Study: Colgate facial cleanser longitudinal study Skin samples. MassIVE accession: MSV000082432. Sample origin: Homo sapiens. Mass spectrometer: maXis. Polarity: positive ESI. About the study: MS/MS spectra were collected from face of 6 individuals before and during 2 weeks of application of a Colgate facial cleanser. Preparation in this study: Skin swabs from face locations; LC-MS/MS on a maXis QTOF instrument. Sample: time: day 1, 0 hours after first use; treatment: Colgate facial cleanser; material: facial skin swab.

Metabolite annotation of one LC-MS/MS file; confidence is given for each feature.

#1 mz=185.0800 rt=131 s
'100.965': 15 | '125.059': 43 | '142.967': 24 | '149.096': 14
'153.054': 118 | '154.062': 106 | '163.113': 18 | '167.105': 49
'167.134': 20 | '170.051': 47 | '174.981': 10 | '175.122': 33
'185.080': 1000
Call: Main product ions: 153.054 C8H9O3+, 125.059 C7H9O2+. Ion C9H13O4+, likely [M+H]+ of C9H12O4; structure open. Likely class: Phenols. (p = 0.95).
Candidates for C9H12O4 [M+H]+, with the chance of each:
3,4,5-Trimethoxyphenol, COc1cc(O)cc(OC)c1OC: 0.06
2,4,6-Trimethoxyphenol, COc1cc(OC)c(O)c(OC)c1: 0.06
2,4,5-trimethoxyphenol, COc1cc(OC)c(OC)cc1O: 0.06
ubiquinol-0, COc1c(O)cc(C)c(O)c1OC: 0.06
none of these: 0.76

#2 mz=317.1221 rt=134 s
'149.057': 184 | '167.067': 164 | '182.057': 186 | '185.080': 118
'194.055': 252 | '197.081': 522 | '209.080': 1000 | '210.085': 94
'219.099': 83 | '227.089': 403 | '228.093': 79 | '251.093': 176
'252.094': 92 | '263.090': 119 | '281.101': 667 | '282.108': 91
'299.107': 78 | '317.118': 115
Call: Peaks explained: 281.101 C14H17O6+, 209.080 C11H13O4+. Composition C14H21O8+; not identified further. Possibly formed in the source. (p = 0.98)

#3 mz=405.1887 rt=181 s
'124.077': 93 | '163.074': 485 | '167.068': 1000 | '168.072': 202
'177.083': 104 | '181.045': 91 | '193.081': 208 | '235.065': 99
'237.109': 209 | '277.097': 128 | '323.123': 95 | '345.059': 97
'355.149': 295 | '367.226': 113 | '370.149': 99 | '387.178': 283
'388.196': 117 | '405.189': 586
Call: Fragments: 387.178 C22H27O6+, 355.149 C21H23O5+, 167.068 C9H11O3+, 163.074 C10H11O2+. Composition C22H29O7+; not identified further. (p = 0.97).
Candidates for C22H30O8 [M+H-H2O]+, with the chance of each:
5,5'-Dimethoxysecoisolariciresinol, COc1cc(CC(CO)C(CO)Cc2cc(OC)c(O)c(OC)c2)cc(OC)c1O: 0.10
none of these: 0.90

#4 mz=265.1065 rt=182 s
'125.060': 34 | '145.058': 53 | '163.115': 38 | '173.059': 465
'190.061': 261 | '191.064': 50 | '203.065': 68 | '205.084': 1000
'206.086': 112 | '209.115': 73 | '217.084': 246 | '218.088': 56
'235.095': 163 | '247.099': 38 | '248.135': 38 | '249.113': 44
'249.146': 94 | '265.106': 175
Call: Fragment formulas: 235.095 C13H15O4+, 217.084 C13H13O3+, 209.115 C12H17O3+, 205.084 C12H13O3+, 173.059 C11H9O2+. Composition C14H17O5+; not identified further. (p = 1.00)

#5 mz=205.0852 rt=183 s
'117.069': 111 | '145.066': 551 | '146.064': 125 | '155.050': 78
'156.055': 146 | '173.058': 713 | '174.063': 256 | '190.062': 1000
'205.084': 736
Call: Main product ions: 173.058 C11H9O2+, 117.069 C9H9+. Composition C12H13O3+; not identified further. (p = 1.00)

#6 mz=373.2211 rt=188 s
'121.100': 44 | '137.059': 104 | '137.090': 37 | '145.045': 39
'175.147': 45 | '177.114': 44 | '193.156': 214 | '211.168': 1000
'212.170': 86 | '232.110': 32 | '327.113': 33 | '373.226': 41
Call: Fragment formulas: 211.168 C13H23O2+, 175.147 C13H19+, 137.059 C8H9O2+. Ion C19H33O7+, likely [M+H]+ of C19H32O7; structure open. (p = 0.90)

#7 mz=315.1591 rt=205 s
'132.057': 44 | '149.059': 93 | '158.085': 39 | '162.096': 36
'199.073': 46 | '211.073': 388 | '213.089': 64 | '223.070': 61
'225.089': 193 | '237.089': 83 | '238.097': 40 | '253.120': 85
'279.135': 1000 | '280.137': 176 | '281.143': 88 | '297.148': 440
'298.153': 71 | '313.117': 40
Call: Fragment formulas: 297.148 C19H21O3+, 279.135 C19H19O2+, 211.073 C14H11O2+. Composition C19H23O4+; not identified further. (p = 1.00)

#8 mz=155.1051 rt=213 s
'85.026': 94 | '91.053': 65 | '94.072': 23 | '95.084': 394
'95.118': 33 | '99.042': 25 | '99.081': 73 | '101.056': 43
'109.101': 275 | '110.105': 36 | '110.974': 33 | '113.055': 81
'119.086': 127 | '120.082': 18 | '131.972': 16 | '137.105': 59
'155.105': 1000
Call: Peaks explained: 109.101 C8H13+, 95.084 C7H11+. Ion C9H15O2+, likely [M+H]+ of C9H14O2; structure open. (p = 0.94).
Candidates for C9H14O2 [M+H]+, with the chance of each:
5-pentyl-3H-furan-2-one, CCCCCC1=CCC(=O)O1: 0.05
2-ethyl-2,6-dimethyl-3H-pyran-4-one, CCC1(C)CC(=O)C=C(C)O1: 0.05
none of these: 0.90
